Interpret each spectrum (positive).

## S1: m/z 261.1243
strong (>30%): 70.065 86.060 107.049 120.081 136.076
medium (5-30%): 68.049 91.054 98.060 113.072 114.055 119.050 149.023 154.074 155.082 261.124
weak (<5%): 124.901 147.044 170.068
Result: Ion C14H17N2O3+, likely [M+H]+ of C14H16N2O3; structure open. (p = 0.94). It comes off at 33 s.
Possible structures for C14H16N2O3 [M+H]+ (probability): 30% cyclo(Phe-4-Hyp), O=C1C(Cc2ccccc2)N=C(O)C2CC(O)CN12; 27% cyclo(tyrosyl-prolyl), O=C1NC(Cc2ccc(O)cc2)C(=O)N2CCCC12; 9% cyclo(-L-Phe-D-6-Hyp), O=C1C(Cc2ccccc2)N=C(O)C2(O)CCCN12; 3% O=C1NC(Cc2ccccc2)C(=O)N2CCC(O)C12; 31% none of these
Fragment ions: 261.124 precursor; 155.082 C7H11N2O2+; 149.023 C8H5O3+; 147.044 C9H7O2+; 136.076 C8H10NO+; 120.081 C8H10N+; 119.050 C8H7O+; 114.055 C5H8NO2+; 113.072 C5H9N2O+; 107.049 C7H7O+; 98.060 C5H8NO+; 91.054 C7H7+; 86.060 C4H8NO+; 70.065 C4H8N+; 68.049 C4H6N+

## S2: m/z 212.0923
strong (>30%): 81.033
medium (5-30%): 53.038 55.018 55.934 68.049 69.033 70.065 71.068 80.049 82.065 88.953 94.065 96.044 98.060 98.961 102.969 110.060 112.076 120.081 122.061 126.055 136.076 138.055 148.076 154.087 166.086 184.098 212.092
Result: Composition C10H14NO4+; not identified further. (p = 0.99). It comes off at 38 s.
Fragment ions: 212.092 precursor; 184.098 C9H14NO3+; 166.086 C9H12NO2+; 154.087 C8H12NO2+; 148.076 C9H10NO+; 138.055 C7H8NO2+; 136.076 C8H10NO+; 126.055 C6H8NO2+; 122.061 C7H8NO+; 120.081 C8H10N+; 112.076 C6H10NO+; 110.060 C6H8NO+; 98.060 C5H8NO+; 96.044 C5H6NO+; 94.065 C6H8N+; 82.065 C5H8N+; 81.033 C5H5O+; 80.049 C5H6N+; 70.065 C4H8N+; 69.033 C4H5O+; 68.049 C4H6N+; 55.018 C3H3O+; 53.038 C4H5+

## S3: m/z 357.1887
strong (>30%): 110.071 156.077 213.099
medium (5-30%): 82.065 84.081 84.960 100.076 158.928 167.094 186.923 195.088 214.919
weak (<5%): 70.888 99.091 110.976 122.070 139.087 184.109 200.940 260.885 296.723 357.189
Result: Ion C14H25N6O5+, likely [M+H]+ of C14H24N6O5; structure open. (p = 0.98). It comes off at 41 s.
Possible structures for C14H24N6O5 [M+H]+ (probability): 17% NCC(O)CCC(N)C(=O)NCC(=O)NC(Cc1cnc[nH]1)C(=O)O (in silico); 83% none of these
Fragment ions: 357.189 precursor; 213.099 C8H13N4O3+; 195.088 C8H11N4O2+; 184.109 C8H14N3O2+; 156.077 C6H10N3O2+; 139.087 C7H11N2O+; 110.071 C5H8N3+; 100.076 C5H10NO+; 99.091 C5H11N2+; 84.081 C5H10N+; 82.065 C5H8N+

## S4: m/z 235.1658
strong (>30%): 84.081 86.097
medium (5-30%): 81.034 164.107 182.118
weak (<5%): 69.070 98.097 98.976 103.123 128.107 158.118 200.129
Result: Ion C10H23N2O4+, likely [M+H]+ of C10H22N2O4; structure open. (p = 0.95). It comes off at 43 s.
Possible structures for C10H22N2O4 [M+H]+ (probability): 39% 1-(5-aminopentylamino)-3,4,5-trihydroxypentan-2-one, NCCCCCNCC(=O)C(O)C(O)CO; 3% NCCCCCNCC1OC(O)C(O)C1O (in silico); 58% none of these
Fragment ions: 182.118 C10H16NO2+; 164.107 C10H14NO+; 98.097 C6H12N+; 86.097 C5H12N+; 84.081 C5H10N+; 81.034 C5H5O+

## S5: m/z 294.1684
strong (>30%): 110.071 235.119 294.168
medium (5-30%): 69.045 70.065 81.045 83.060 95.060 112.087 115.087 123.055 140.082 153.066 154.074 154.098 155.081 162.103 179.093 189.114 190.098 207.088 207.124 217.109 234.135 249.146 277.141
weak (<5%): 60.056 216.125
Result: Ion C12H20N7O2+, likely [M+H]+ of C12H19N7O2; structure open. (p = 0.96). It comes off at 44 s.
Fragment ions: 294.168 precursor; 277.141 C12H17N6O2+; 249.146 C11H17N6O+; 235.119 C11H15N4O2+; 234.135 C11H16N5O+; 217.109 C11H13N4O+; 216.125 C11H14N5+; 207.124 C10H15N4O+; 207.088 C9H11N4O2+; 190.098 C10H12N3O+; 189.114 C10H13N4+; 179.093 C8H11N4O+; 162.103 C9H12N3+; 155.081 C7H11N2O2+; 154.098 C7H12N3O+; 153.066 C7H9N2O2+; 140.082 C6H10N3O+; 123.055 C6H7N2O+; 115.087 C5H11N2O+; 112.087 C5H10N3+; 110.071 C5H8N3+; 95.060 C5H7N2+; 83.060 C4H7N2+; 81.045 C4H5N2+; 70.065 C4H8N+; 69.045 C3H5N2+

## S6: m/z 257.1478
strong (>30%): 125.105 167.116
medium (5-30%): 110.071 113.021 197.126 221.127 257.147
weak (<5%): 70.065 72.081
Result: Ion C10H22N2NaO4+, likely [M+Na]+ of C10H22N2O4; structure open. (p = 0.94). It comes off at 44 s.
Fragment ions: 257.147 precursor; 197.126 C8H18N2NaO2+; 167.116 C7H16N2NaO+; 125.105 C5H14N2Na+; 113.021 C3H6NaO3+

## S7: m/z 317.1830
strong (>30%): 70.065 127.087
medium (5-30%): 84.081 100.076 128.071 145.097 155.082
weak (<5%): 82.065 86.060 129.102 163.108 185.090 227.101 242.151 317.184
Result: Ion C13H25N4O5+, likely [M+H]+ of C13H24N4O5; structure open. (p = 0.97). It comes off at 44 s.
Possible structures for C13H24N4O5 [M+H]+ (probability): 19% NCC(=O)N1CCCC1C(=O)NC(CCC(O)CN)C(=O)O; 81% none of these
Fragment ions: 317.184 precursor; 163.108 C6H15N2O3+; 155.082 C7H11N2O2+; 145.097 C6H13N2O2+; 128.071 C6H10NO2+; 127.087 C6H11N2O+; 100.076 C5H10NO+; 84.081 C5H10N+; 70.065 C4H8N+

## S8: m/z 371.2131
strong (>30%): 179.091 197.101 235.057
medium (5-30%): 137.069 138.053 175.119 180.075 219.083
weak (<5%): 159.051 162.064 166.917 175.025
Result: Composition C12H28N8NaO4+; not identified further. (p = 1.00). It comes off at 45 s.
Fragment ions: 197.101 C6H14N4NaO2+; 180.075 C6H11N3NaO2+; 179.091 C6H12N4NaO+; 175.119 C6H15N4O2+; 162.064 C6H9N3NaO+; 137.069 C5H10N2NaO+

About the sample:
Organism or sample type: Burkholderia
Acquired on: Orbitrap ID-X
Extract: butanol
Medium: 2S4G
Method: Orbitrap ID-X LC-MS/MS
Project: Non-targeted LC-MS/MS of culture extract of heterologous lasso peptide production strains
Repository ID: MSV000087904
